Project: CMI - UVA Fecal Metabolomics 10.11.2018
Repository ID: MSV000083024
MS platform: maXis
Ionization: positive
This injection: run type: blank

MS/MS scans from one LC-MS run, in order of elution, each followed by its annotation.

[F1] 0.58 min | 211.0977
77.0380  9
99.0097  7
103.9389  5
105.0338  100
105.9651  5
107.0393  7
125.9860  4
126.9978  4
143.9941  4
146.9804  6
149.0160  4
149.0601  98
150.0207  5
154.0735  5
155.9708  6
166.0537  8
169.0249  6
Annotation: Ion C11H15O4+, likely [M+H]+ of C11H14O4; structure open. Likely class: Benzene and substituted derivatives. (p = 0.93).
Peak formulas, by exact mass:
- 77.0380 C6H5+
- 105.0338 C7H5O+
- 149.0601 C9H9O2+ (C2H6O2 lost)
Structure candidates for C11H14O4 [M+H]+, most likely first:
- 2-(2-Hydroxyethoxy)ethyl benzoate, O=C(OCCOCCO)c1ccccc1, p=0.38
- 2-(methoxymethoxy)ethyl benzoate, COCOCCOC(=O)c1ccccc1, p=0.09
- (2-hydroxy-3-methoxypropyl) benzoate, COCC(O)COC(=O)c1ccccc1, p=0.04
- something else, p=0.49

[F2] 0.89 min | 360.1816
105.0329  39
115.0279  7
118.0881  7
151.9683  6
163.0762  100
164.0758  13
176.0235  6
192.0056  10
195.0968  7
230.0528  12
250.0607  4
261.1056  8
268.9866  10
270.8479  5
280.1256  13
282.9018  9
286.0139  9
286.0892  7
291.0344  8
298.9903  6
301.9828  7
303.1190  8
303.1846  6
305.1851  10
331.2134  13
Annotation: Ion formula C20H26NO5+; adduct and structure open. (p = 0.95).
Peak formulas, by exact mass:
- 105.0329 C7H5O+
- 163.0762 C10H11O2+

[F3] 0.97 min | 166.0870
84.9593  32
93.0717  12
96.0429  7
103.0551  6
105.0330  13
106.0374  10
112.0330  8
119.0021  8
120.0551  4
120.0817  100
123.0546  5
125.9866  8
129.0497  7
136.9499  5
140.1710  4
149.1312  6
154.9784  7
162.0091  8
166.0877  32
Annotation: Ion formula C9H12NO2+; adduct and structure open. (p = 1.00).
Peak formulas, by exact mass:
- 103.0551 C8H7+ (CH5NO2 lost)
- 105.0330 C7H5O+ (C2H7NO lost)
- 120.0817 C8H10N+ (CH2O2 lost)
- 166.0877 C9H12NO2+ (precursor)
Structure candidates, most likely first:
- Cinnamic acid, O=C(O)C=Cc1ccccc1 as [M+NH4]+, p=0.23
- Phenylalanine, NC(Cc1ccccc1)C(=O)O as [M+H]+, p=0.03
- something else, p=0.74

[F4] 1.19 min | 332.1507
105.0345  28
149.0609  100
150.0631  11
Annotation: [M+NH4]+ of C18H18O5: Diethylene glycol dibenzoate, O=C(OCCOCCOC(=O)c1ccccc1)c1ccccc1. (p = 0.96).
Peak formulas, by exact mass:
- 105.0345 C7H5O+ benzoyl
- 149.0609 C9H9O2+ (*CCOC(=O)c1ccccc1)
Structure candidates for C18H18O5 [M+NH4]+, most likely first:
- Diethylene glycol dibenzoate, O=C(OCCOCCOC(=O)c1ccccc1)c1ccccc1, p=0.96
- something else, p=0.04

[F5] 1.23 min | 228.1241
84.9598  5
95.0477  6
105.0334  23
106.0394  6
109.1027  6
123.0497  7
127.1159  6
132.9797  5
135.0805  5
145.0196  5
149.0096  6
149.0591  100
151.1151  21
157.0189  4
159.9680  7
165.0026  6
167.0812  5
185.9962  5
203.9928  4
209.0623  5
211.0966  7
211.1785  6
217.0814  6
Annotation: Ion formula C11H18NO4+; adduct and structure open. (p = 0.90).
Peak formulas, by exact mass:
- 105.0334 C7H5O+
- 135.0805 C9H11O+ (C2H7NO3 lost)
- 149.0591 C9H9O2+ (C2H9NO2 lost)
- 211.0966 C11H15O4+ (NH3 lost)
Structure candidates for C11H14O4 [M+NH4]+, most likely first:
- 2-(2-Hydroxyethoxy)ethyl benzoate, O=C(OCCOCCO)c1ccccc1, p=0.10
- something else, p=0.90

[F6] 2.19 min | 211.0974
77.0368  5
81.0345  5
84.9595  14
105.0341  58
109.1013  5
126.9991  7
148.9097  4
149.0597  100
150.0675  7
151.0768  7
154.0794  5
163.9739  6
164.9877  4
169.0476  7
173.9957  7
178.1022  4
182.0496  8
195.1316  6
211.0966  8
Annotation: Ion C11H15O4+, likely [M+H]+ of C11H14O4; structure open. (p = 0.98).
Peak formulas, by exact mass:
- 81.0345 C5H5O+
- 105.0341 C7H5O+
- 109.1013 C8H13+
- 149.0597 C9H9O2+ (C2H6O2 lost)
- 151.0768 C9H11O2+ (C2H4O2 lost)
- 211.0966 C11H15O4+ (precursor)
Structure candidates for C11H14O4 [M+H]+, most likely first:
- 2-(2-Hydroxyethoxy)ethyl benzoate, O=C(OCCOCCO)c1ccccc1, p=0.38
- 2-(methoxymethoxy)ethyl benzoate, COCOCCOC(=O)c1ccccc1, p=0.07
- something else, p=0.55

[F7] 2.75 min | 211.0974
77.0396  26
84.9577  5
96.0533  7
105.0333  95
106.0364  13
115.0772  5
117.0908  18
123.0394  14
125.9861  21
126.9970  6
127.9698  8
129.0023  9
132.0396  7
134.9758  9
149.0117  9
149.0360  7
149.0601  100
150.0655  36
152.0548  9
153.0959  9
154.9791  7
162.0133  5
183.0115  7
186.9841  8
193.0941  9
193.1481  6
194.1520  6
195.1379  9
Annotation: Ion C11H15O4+, likely [M+H]+ of C11H14O4; structure open. (p = 0.94).
Peak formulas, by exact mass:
- 77.0396 C6H5+
- 105.0333 C7H5O+
- 149.0601 C9H9O2+ (C2H6O2 lost)
Structure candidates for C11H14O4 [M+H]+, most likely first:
- 2-(2-Hydroxyethoxy)ethyl benzoate, O=C(OCCOCCO)c1ccccc1, p=0.38
- 2-(methoxymethoxy)ethyl benzoate, COCOCCOC(=O)c1ccccc1, p=0.13
- something else, p=0.49

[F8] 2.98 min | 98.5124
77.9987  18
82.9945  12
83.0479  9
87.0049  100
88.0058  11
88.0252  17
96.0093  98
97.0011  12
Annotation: Unassigned.

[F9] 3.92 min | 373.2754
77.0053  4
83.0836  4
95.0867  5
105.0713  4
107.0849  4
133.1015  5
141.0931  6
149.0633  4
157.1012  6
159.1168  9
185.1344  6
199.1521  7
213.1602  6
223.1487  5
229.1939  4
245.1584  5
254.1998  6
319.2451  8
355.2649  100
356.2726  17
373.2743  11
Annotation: Ion formula C24H37O3+; adduct and structure open. (p = 0.99).
Peak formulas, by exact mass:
- 95.0867 C7H11+
- 105.0713 C8H9+
- 107.0849 C8H11+
- 133.1015 C10H13+
- 157.1012 C12H13+
- 159.1168 C12H15+
- 229.1939 C17H25+
- 355.2649 C24H35O2+ (H2O lost)
- 356.2726 C24H36O2+•
- 373.2743 C24H37O3+ (precursor)

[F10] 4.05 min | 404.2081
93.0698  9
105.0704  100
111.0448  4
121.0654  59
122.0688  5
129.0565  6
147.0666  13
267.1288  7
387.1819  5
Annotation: Ion C22H30NO6+, likely [M+NH4]+ of C22H26O6; structure open. (p = 0.94).
Peak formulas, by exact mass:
- 93.0698 C7H9+
- 105.0704 C8H9+
- 111.0448 C6H7O2+
- 121.0654 C8H9O+
- 147.0666 C6H11O4+
- 387.1819 C22H27O6+ (NH3 lost)
Structure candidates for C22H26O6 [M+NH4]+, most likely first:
- Cc1ccc(C2OC3COC(c4ccc(C)cc4)OC3C(C(O)CO)O2)cc1, p=0.47
- Cc1ccc(C2OCC(C(O)C(O)C3COC(c4ccc(C)cc4)O3)O2)cc1, p=0.09
- Cc1ccccc1C1OC2COC(c3ccccc3C)OC2C(C(O)CO)O1, p=0.04
- Cc1ccc(C2OCC(C3OC(c4ccc(C)cc4)OC3C(O)CO)O2)cc1, p=0.03
- something else, p=0.37

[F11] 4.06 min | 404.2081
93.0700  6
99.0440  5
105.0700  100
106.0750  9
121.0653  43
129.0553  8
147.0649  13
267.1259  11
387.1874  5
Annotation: Ion C22H30NO6+, likely [M+NH4]+ of C22H26O6; structure open. (p = 0.94).
Peak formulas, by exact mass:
- 93.0700 C7H9+
- 99.0440 C5H7O2+
- 105.0700 C8H9+
- 121.0653 C8H9O+
- 129.0553 C6H9O3+
- 147.0649 C6H11O4+
- 267.1259 C17H17NO2+•
Structure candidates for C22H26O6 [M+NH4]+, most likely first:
- Cc1ccc(C2OC3COC(c4ccc(C)cc4)OC3C(C(O)CO)O2)cc1, p=0.47
- Cc1ccc(C2OCC(C(O)C(O)C3COC(c4ccc(C)cc4)O3)O2)cc1, p=0.09
- Cc1ccccc1C1OC2COC(c3ccccc3C)OC2C(C(O)CO)O1, p=0.04
- Cc1ccc(C2OCC(C3OC(c4ccc(C)cc4)OC3C(O)CO)O2)cc1, p=0.03
- something else, p=0.37

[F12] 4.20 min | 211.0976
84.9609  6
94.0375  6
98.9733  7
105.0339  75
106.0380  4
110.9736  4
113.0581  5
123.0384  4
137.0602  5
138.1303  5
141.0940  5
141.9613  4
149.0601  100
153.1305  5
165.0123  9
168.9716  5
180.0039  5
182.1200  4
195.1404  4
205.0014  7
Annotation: Ion C11H15O4+, likely [M+H]+ of C11H14O4; structure open. (p = 0.93).
Peak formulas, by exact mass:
- 105.0339 C7H5O+
- 137.0602 C8H9O2+ (C3H6O2 lost)
- 149.0601 C9H9O2+ (C2H6O2 lost)
Structure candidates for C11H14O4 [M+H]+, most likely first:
- 2-(2-Hydroxyethoxy)ethyl benzoate, O=C(OCCOCCO)c1ccccc1, p=0.38
- 2-(methoxymethoxy)ethyl benzoate, COCOCCOC(=O)c1ccccc1, p=0.23
- something else, p=0.39

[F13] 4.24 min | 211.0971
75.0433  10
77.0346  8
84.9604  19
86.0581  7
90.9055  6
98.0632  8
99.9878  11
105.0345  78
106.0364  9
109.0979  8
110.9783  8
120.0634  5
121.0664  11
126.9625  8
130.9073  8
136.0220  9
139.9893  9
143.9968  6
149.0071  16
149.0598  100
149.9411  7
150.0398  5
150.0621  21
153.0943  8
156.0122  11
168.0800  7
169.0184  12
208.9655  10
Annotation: Ion C11H15O4+, likely [M+H]+ of C11H14O4; structure open. (p = 0.96).
Peak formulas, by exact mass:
- 75.0433 C3H7O2+
- 105.0345 C7H5O+
- 149.0598 C9H9O2+ (C2H6O2 lost)
Structure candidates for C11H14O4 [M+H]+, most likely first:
- 2-(2-Hydroxyethoxy)ethyl benzoate, O=C(OCCOCCO)c1ccccc1, p=0.44
- 2-(methoxymethoxy)ethyl benzoate, COCOCCOC(=O)c1ccccc1, p=0.05
- something else, p=0.51

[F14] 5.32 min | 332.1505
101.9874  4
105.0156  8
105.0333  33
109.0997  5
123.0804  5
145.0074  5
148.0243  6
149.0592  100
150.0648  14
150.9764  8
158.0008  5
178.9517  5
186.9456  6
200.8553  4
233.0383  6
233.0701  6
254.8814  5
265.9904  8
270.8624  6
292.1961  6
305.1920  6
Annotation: Ion formula C18H22NO5+; adduct and structure open. (p = 0.95).
Peak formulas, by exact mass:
- 105.0333 C7H5O+
- 123.0804 C8H11O+
- 148.0243 C4H6NO5+
- 149.0592 C9H9O2+

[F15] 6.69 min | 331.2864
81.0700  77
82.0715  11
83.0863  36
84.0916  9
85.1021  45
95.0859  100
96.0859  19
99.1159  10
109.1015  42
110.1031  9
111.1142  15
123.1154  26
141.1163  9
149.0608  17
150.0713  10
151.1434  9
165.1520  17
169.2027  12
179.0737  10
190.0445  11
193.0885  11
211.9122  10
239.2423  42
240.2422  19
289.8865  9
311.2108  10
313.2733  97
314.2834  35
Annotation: Ion formula C19H39O4+; adduct and structure open. (p = 0.99).
Peak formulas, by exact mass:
- 81.0700 C6H9+
- 83.0863 C6H11+
- 85.1021 C6H13+
- 95.0859 C7H11+
- 99.1159 C7H15+
- 109.1015 C8H13+
- 313.2733 C19H37O3+ (H2O lost)

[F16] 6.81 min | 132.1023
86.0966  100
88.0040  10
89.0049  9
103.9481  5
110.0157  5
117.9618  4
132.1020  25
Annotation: Ion C6H14NO2+, likely [M+H]+ of C6H13NO2; structure open. Likely class: Carboxylic acids and derivatives. (p = 0.96).
Peak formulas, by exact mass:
- 86.0966 C5H12N+ (CH2O2 lost)
- 132.1020 C6H14NO2+ (precursor)
Structure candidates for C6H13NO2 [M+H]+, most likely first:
- Leucine, CC(C)CC(N)C(=O)O, p=0.13
- Isoleucine, CCC(C)C(N)C(=O)O, p=0.06
- Norleucine, CCCCC(N)C(=O)O, p=0.04
- something else, p=0.77

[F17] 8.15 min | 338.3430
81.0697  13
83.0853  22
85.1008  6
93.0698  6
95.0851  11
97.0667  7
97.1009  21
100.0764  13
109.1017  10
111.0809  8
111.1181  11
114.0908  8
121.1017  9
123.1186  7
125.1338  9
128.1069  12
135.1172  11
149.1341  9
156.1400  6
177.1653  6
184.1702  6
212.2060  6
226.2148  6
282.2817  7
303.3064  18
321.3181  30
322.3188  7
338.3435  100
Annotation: Ion C22H44NO+, likely [M+H]+ of C22H43NO; structure open. (p = 0.97).
Peak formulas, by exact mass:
- 81.0697 C6H9+
- 83.0853 C6H11+
- 85.1008 C6H13+
- 93.0698 C7H9+
- 95.0851 C7H11+
- 97.1009 C7H13+
- 100.0764 C5H10NO+
- 109.1017 C8H13+
- 111.0809 C7H11O+
- 111.1181 C8H15+
- 114.0908 C6H12NO+
- 121.1017 C9H13+
- 125.1338 C9H17+
- 128.1069 C7H14NO+
- 135.1172 C10H15+
- 177.1653 C13H21+
- 184.1702 C11H22NO+
- 282.2817 C18H36NO+ (C4H8 lost)
- 303.3064 C22H39+ (H2O + NH3 lost)
- 321.3181 C22H41O+ (NH3 lost)
- 338.3435 C22H44NO+ (precursor)

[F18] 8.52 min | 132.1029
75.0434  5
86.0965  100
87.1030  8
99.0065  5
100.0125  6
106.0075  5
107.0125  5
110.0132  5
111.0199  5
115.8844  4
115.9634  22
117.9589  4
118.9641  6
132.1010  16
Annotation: Ion C6H14NO2+, likely [M+H]+ of C6H13NO2; structure open. (p = 0.94).
Peak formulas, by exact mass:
- 75.0434 C3H7O2+ (C3H7N lost)
- 86.0965 C5H12N+ (CH2O2 lost)
- 132.1010 C6H14NO2+ (precursor)
Structure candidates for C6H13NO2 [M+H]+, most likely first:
- Leucine, CC(C)CC(N)C(=O)O, p=0.50
- Isoleucine, CCC(C)C(N)C(=O)O, p=0.07
- something else, p=0.43

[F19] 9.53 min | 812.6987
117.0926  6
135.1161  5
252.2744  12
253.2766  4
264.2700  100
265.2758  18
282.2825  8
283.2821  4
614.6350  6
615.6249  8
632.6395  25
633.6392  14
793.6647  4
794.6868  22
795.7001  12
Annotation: HexCer 18:1;O2/24:0, C48H93NO8, [M+H]+; hexosylceramide by its class-specific fragments.
Peak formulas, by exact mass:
- 135.1161 C10H15+
- 264.2700 C18H34N+
- 632.6395 C42H82NO2+
- 633.6392 C46H81+
- 794.6868 C48H92NO7+ (H2O lost)

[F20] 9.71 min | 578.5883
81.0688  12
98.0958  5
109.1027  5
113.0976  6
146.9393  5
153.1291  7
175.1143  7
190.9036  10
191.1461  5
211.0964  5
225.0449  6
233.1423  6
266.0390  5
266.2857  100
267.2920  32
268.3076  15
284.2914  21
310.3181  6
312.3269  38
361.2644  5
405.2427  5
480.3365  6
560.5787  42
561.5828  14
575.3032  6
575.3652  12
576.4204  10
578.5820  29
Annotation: Ion formula C38H76NO2+; adduct and structure open. (p = 0.99).
Peak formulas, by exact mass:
- 81.0688 C6H9+
- 98.0958 C6H12N+
- 266.2857 C18H36N+
- 312.3269 C20H42NO+
- 560.5787 C38H74NO+ (H2O lost)
- 578.5820 C38H76NO2+ (precursor)

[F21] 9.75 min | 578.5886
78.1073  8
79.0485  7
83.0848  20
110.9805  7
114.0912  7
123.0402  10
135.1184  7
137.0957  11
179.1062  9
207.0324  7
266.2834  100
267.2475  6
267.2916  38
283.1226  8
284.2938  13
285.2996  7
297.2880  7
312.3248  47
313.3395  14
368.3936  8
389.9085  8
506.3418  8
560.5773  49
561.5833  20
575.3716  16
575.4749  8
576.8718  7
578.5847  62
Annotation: Ion formula C38H76NO2+; adduct and structure open. (p = 0.96).
Peak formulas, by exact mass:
- 83.0848 C6H11+
- 114.0912 C6H12NO+
- 137.0957 C9H13O+
- 266.2834 C18H36N+
- 284.2938 C18H38NO+
- 312.3248 C20H42NO+
- 560.5773 C38H74NO+ (H2O lost)
- 578.5847 C38H76NO2+ (precursor)
